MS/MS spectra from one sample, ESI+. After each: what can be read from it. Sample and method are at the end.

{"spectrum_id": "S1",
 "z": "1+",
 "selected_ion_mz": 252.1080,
 "ms2": [[56.0505,55,"C3H6N+"],[90.0557,155,"C3H8NO2+"],[97.0290,72,"C5H5O2+"],[102.0555,96,"C4H8NO2+"],[112.0397,49,"C5H6NO2+"],[127.0391,36],[170.0815,35],[188.0917,100,"C8H14NO4+"],[216.0869,481,"C9H14NO5+"],[234.0976,999,"C9H16NO6+"],[252.1071,46,"C9H18NO7+ (precursor)"]]}
ID: Likely formula C9H17NO7 ([M+H]+, ion C9H18NO7+). It comes off at 10.7 min.
Candidates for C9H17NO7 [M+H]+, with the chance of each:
N-(1-Deoxy-1-fructosyl)alanine, CC(NCC1(O)OC(CO)C(O)C1O)C(=O)O, p=0.21
N-(1-deoxy-fructopyranos-1-yl)-alanine betaine, CC(NCC1(O)OCC(O)C(O)C1O)C(=O)O, p=0.16
CC(NC(C=O)C(O)C(O)C(O)CO)C(=O)O, p=0.14
CC(NCC(=O)C(O)C(O)C(O)CO)C(=O)O, p=0.04
other, p=0.45

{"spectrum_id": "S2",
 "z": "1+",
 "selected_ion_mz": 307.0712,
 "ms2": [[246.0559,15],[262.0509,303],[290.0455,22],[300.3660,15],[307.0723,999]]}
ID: Not annotated. It comes off at 8.6 min.

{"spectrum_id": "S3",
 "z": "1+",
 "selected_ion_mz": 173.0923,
 "ms2": [[70.0659,999,"C4H8N+"],[116.0709,289,"C5H10NO2+"],[173.0922,400,"C7H13N2O3+ (precursor)"]]}
ID: Glycyl-L-proline, NCC(=O)N1CCCC1C(=O)O or a close isomer (C7H12N2O3, [M+H]+). Class: Carboxylic acids and derivatives. It comes off at 9.7 min.
Candidates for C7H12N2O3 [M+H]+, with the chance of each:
Glycyl-L-proline, NCC(=O)N1CCCC1C(=O)O, p=0.95
other, p=0.05

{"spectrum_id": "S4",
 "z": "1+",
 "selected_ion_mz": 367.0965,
 "ms2": [[69.0455,81,"C3H5N2+"],[70.0660,73,"C4H8N+"],[87.0270,221,"C4H7S+"],[107.0496,287,"C7H7O+"],[113.0353,96,"C4H5N2O2+"],[114.0376,357,"C5H8NS+"],[133.0287,80,"C8H5O2+"],[160.0428,738,"C6H10NO2S+"],[174.0581,90,"C7H12NO2S+"],[183.0585,126,"C8H11N2OS+"],[189.0693,752],[191.0816,107,"C10H11N2O2+"],[235.0711,89,"C11H11N2O4+"],[243.1130,73,"C14H15N2O2+"],[273.0544,109,"C10H13N2O5S+"],[277.1004,101,"C14H17N2O2S+"],[305.0962,76,"C15H17N2O3S+"],[321.0911,112,"C15H17N2O4S+"],[323.1061,879,"C15H19N2O4S+"],[339.1005,88,"C15H19N2O5S+"],[349.0858,86,"C16H17N2O5S+"],[367.0967,999,"C16H19N2O6S+ (precursor)"]]}
ID: Likely formula C16H18N2O6S ([M+H]+, ion C16H19N2O6S+). It comes off at 10.6 min.

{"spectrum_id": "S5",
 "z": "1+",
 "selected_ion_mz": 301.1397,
 "ms2": [[56.0504,133,"C3H6N+"],[79.0550,160,"C6H7+"],[81.0706,423,"C6H9+"],[83.0611,161,"C4H7N2+"],[84.0451,999,"C4H6NO+"],[101.0716,117,"C4H9N2O+"],[102.0555,150,"C4H8NO2+"],[109.0654,215,"C7H9O+"],[127.0756,190,"C7H11O2+"],[129.0661,350,"C5H9N2O2+"],[130.0502,460,"C5H8NO3+"],[137.0599,488,"C8H9O2+"],[147.0765,251,"C5H11N2O3+"],[154.0865,249,"C8H12NO2+"],[155.0703,124,"C8H11O3+"],[172.0969,753,"C8H14NO3+"],[238.1076,180,"C12H16NO4+"],[256.1187,137,"C12H18NO5+"],[265.1182,319,"C13H17N2O4+"],[283.1293,437,"C13H19N2O5+"],[284.1136,176,"C13H18NO6+"],[301.1400,479,"C13H21N2O6+ (precursor)"]]}
ID: Likely formula C13H20N2O6 ([M+H]+, ion C13H21N2O6+). Class: Carboxylic acids and derivatives. It comes off at 9.8 min.

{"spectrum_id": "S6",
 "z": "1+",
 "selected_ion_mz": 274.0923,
 "ms2": [[68.0503,106,"C4H6N+"],[69.0343,35],[81.0343,77,"C5H5O+"],[84.0451,409,"C4H6NO+"],[97.0289,715,"C5H5O2+"],[109.0288,109,"C6H5O2+"],[114.0558,69,"C5H8NO2+"],[127.0389,64,"C6H7O3+"],[130.0501,992,"C5H8NO3+"],[142.0500,183,"C6H8NO3+"],[154.0498,60,"C7H8NO3+"],[164.0703,91,"C9H10NO2+"],[192.0655,160,"C10H10NO3+"],[210.0758,38],[226.0712,367,"C10H12NO5+"],[238.0710,999,"C11H12NO5+"],[256.0816,554,"C11H14NO6+"],[274.0925,308,"C11H16NO7+ (precursor)"]]}
ID: Ion formula C11H16NO7+; adduct and structure open. Class: Carboxylic acids and derivatives. It comes off at 9.7 min.
Candidates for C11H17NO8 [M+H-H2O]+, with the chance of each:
N-Fructosyl pyroglutamate, O=C(O)C1CCC(=O)N1CC1(O)OC(CO)C(O)C1O, p=0.12
O=C(O)C1CCC(=O)N1CC1(O)OCC(O)C(O)C1O, p=0.07
O=C(CN1C(=O)CCC1C(=O)O)C(O)C(O)C(O)CO, p=0.04
other, p=0.77

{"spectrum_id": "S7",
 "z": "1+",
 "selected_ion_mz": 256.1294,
 "ms2": [[56.0502,81,"C3H6N+"],[81.0456,78,"C4H5N2+"],[83.0611,161,"C4H7N2+"],[86.0608,78,"C4H8NO+"],[97.0766,85,"C5H9N2+"],[99.0921,42,"C5H11N2+"],[109.0403,40,"C5H5N2O+"],[109.0765,36],[114.0553,351,"C5H8NO2+"],[127.0504,96,"C5H7N2O2+"],[127.0871,40],[155.0815,999,"C7H11N2O2+"],[256.1293,818,"C11H18N3O4+ (precursor)"]]}
ID: Likely formula C11H17N3O4 ([M+H]+, ion C11H18N3O4+). Class: Carboxylic acids and derivatives. It comes off at 8.7 min.

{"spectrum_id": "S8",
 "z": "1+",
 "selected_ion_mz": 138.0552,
 "ms2": [[65.0395,8,"C5H5+"],[78.0347,9,"C5H4N+"],[92.0501,61,"C6H6N+"],[93.0581,7],[94.0658,91,"C6H8N+"],[96.0451,15,"C5H6NO+"],[110.0604,38,"C6H8NO+"],[138.0551,999,"C7H8NO2+ (precursor)"]]}
ID: Ion formula C7H8NO2+; adduct and structure open. Possibly formed in the source. It comes off at 8.4 min.

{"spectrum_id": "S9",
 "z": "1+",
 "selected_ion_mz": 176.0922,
 "ms2": [[69.0343,140,"C4H5O+"],[70.0660,93],[71.0692,113],[84.0813,36,"C5H10N+"],[87.0448,688,"C4H7O2+ (piece *CCCC(=O)O)"],[90.0555,209,"C3H8NO2+"],[112.0762,999,"C6H10NO+"],[113.0797,139],[130.0865,400,"C6H12NO2+"],[140.0707,78,"C7H10NO2+"],[158.0813,105,"C7H12NO3+"],[176.0922,866,"C7H14NO4+ (precursor)"]]}
ID: [M+H]+ of C7H13NO4; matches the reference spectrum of CC(NCCCC(=O)O)C(=O)O. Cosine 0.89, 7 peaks. It comes off at 9.9 min.

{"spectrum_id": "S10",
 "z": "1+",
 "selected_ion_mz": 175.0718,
 "ms2": [[61.0405,353],[69.0343,32,"C4H5O+"],[70.0296,29,"C3H4NO+"],[71.0135,31,"C3H3O2+"],[72.0815,30,"C4H10N+"],[85.0291,171,"C4H5O2+"],[97.0290,191,"C5H5O2+"],[114.0554,24,"C5H8NO2+"],[115.0393,287,"C5H7O3+"],[118.0864,27],[127.0504,17,"C5H7N2O2+"],[129.1024,28],[134.0327,22],[175.0715,999,"C6H11N2O4+ (precursor)"]]}
ID: Likely formula C6H10N2O4 ([M+H]+, ion C6H11N2O4+). It comes off at 8.1 min.
Candidates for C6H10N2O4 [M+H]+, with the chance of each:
NC1=NC2OCC(O)C(O)C2O1, p=0.09
NC1=NC2OC(CO)C(O)C2O1, p=0.09
NC1=NC2OCC(O)(CO)C2O1, p=0.08
other, p=0.74

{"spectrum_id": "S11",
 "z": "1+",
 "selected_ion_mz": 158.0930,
 "ms2": [[70.0659,384,"C4H8N+"],[71.0499,14],[71.0693,76],[85.0766,18,"C4H9N2+"],[95.0609,18,"C5H7N2+"],[112.0873,250,"C5H10N3+"],[116.0710,66,"C5H10NO2+"],[117.0744,124],[141.0661,21,"C6H9N2O2+"],[158.0926,999,"C6H12N3O2+ (precursor)"]]}
ID: Likely formula C6H11N3O2 ([M+H]+, ion C6H12N3O2+). Class: Carboxylic acids and derivatives. It comes off at 9.5 min.
Candidates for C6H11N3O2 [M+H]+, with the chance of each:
2-amino-5-(cyanoamino)pentanoic acid, N#CNCCCC(N)C(=O)O, p=0.30
NC1=NCCCC(C(=O)O)N1, p=0.23
2-amino-2-(propyliminomethylimino)acetic acid, CCCN=CN=C(N)C(=O)O, p=0.04
other, p=0.43

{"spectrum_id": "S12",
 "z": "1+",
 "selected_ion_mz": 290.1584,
 "ms2": [[55.0553,56,"C4H7+"],[60.0816,77,"C3H10N+"],[83.0500,35,"C5H7O+"],[85.0291,356,"C4H5O2+"],[101.0599,28,"C5H9O2+"],[111.0445,111,"C6H7O2+"],[129.0549,97,"C6H9O3+"],[144.1018,17,"C7H14NO2+"],[147.0649,34],[213.0759,142,"C10H13O5+"],[231.0863,83,"C10H15O6+"],[290.1599,999,"C13H24NO6+ (precursor)"]]}
ID: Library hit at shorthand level: CAR 6:1;O2 | C13H23NO6 | [M+H]+. (acylcarnitine). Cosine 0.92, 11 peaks. It comes off at 9.5 min.

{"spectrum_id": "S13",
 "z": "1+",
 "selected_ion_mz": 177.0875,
 "ms2": [[69.9510,33],[70.0660,547,"C4H8N+"],[71.0499,999,"C4H7O+"],[72.8879,33],[75.9753,33],[88.0766,123,"C4H10NO+"],[99.0450,47,"C5H7O2+"],[99.9564,32],[114.0556,140,"C5H8NO2+"],[117.0554,105,"C5H9O3+"],[131.0814,460,"C5H11N2O2+"],[134.0813,219,"C5H12NO3+"],[149.0235,35],[154.1949,33],[160.0606,247,"C6H10NO4+"],[177.0902,127]]}
ID: Likely formula C6H12N2O4 ([M+H]+, ion C6H13N2O4+). It comes off at 8.8 min.
Candidates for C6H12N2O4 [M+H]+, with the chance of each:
NC(=O)OCCCC(N)C(=O)O (in silico), p=0.14
5-(carbamoylamino)-2-hydroxypentanoic acid, NC(=O)NCCCC(O)C(=O)O (in silico), p=0.09
other, p=0.77

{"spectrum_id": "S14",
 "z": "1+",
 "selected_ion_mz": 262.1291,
 "ms2": [[57.0344,23,"C3H5O+"],[60.0817,123,"C3H10N+"],[73.0291,22,"C3H5O2+"],[84.0816,21],[85.0291,578,"C4H5O2+"],[101.0239,24,"C4H5O3+"],[103.0395,40,"C4H7O3+"],[144.1020,21,"C7H14NO2+"],[203.0550,76,"C8H11O6+"],[262.1288,999,"C11H20NO6+ (precursor)"]]}
ID: CAR 4:1;O2, C11H19NO6, [M+H]+ (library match). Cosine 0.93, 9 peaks. It comes off at 10.1 min.

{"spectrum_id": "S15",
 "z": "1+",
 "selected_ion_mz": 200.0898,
 "ms2": [[72.9379,7],[74.8963,6],[77.9446,6],[77.9998,8],[78.0322,7,"C3H5NNa+"],[78.0372,11],[78.0614,8],[96.0447,7,"C5H6NO+"],[107.8799,8],[140.0165,30],[155.0679,140,"C6H12NaO3+"],[182.0804,10,"C7H13NNaO3+"],[200.0894,999,"C7H15NNaO4+ (precursor)"]]}
ID: Likely formula C7H15NO4 ([M+Na]+, ion C7H15NNaO4+). Class: Carboxylic acids and derivatives. Another ion of the same compound would help confirm this. It comes off at 8.6 min.

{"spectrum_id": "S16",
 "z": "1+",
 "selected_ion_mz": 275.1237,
 "ms2": [[70.0660,875,"C4H8N+"],[73.0289,31],[112.0761,999,"C6H10NO+"],[115.0870,33,"C5H11N2O+"],[175.1079,97,"C7H15N2O3+"],[197.0923,158,"C9H13N2O3+"],[215.1031,95,"C9H15N2O4+"],[257.1130,249,"C11H17N2O5+"],[275.1238,147,"C11H19N2O6+ (precursor)"]]}
ID: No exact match. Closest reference: 2,5-Bis(acetylamino)pentanoic acid, CC(=O)NCCCC(NC(C)=O)C(=O)O ([M+H]+ 217.1183), shifted by +58.0055 (+C2H2O2). (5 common, 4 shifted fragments) Formula C11H18N2O6, [M+H]+. Treat the relationship as a lead only. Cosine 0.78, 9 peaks. It comes off at 10.0 min.

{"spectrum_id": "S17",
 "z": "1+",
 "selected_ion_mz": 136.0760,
 "ms2": [[65.0394,37],[91.0548,999,"C7H7+"],[107.0496,97,"C7H7O+"],[118.0654,35],[119.0495,402,"C8H7O+"],[136.0758,716,"C8H10NO+ (precursor)"]]}
ID: Ion formula C8H10NO+; adduct and structure open. It comes off at 9.7 min.

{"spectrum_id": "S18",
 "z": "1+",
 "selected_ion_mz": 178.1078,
 "ms2": [[56.0504,791,"C3H6N+"],[59.0500,72,"C3H7O+"],[74.0244,176,"C2H4NO2+"],[74.0608,270,"C3H8NO+"],[84.0451,64,"C4H6NO+"],[102.0554,766,"C4H8NO2+"],[132.1020,999,"C6H14NO2+"],[178.1076,720,"C7H16NO4+ (precursor)"]]}
ID: Likely formula C7H15NO4 ([M+H]+, ion C7H16NO4+). It comes off at 8.4 min.
Candidates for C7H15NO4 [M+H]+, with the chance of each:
2-amino-4-(2-methoxyethoxy)butanoic acid, COCCOCCC(N)C(=O)O, p=0.41
other, p=0.59

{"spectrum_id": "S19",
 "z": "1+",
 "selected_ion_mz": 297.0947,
 "ms2": [[58.0659,47],[70.0660,51],[73.0114,310],[75.0270,39],[85.0114,65],[102.0377,131,"C4H8NS+"],[106.9988,708,"C3H7S2+"],[113.0056,35,"C5H5OS+"],[116.0705,32,"C5H10NO2+"],[131.0164,61,"C5H7O2S+"],[148.0428,381,"C5H10NO2S+"],[150.0583,110,"C5H12NO2S+"],[180.0148,999,"C5H10NO2S2+"],[297.0938,884,"C10H21N2O4S2+ (precursor)"]]}
ID: Formula C10H20N2O4S2, ion [M+H]+. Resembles Penicillamine disulfide (CC(C)(SSC(C)(C)C(N)C(=O)O)C(N)C(=O)O) but not peak for peak; possibly an isomer. Belongs to Organic acids and derivatives / Carboxylic acids and derivatives. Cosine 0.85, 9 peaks. It comes off at 9.4 min.

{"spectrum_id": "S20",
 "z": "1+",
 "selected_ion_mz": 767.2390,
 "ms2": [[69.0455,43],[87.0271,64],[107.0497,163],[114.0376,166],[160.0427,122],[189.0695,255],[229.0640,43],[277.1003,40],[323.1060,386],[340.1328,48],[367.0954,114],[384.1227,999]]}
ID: No annotation. It comes off at 10.5 min.

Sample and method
Organism or sample type: Homo sapiens
Instrument: Thermo Q Exactive HF hybrid Orbitrap
This injection: time: infancy; material: feces; clinical group: not peanut allergic (tolerant); chromatography: HILIC; SeQuant ZIC-pHILIC (150 x 2.1 mm,5um); allergic infant: Tolerant infant
Dataset: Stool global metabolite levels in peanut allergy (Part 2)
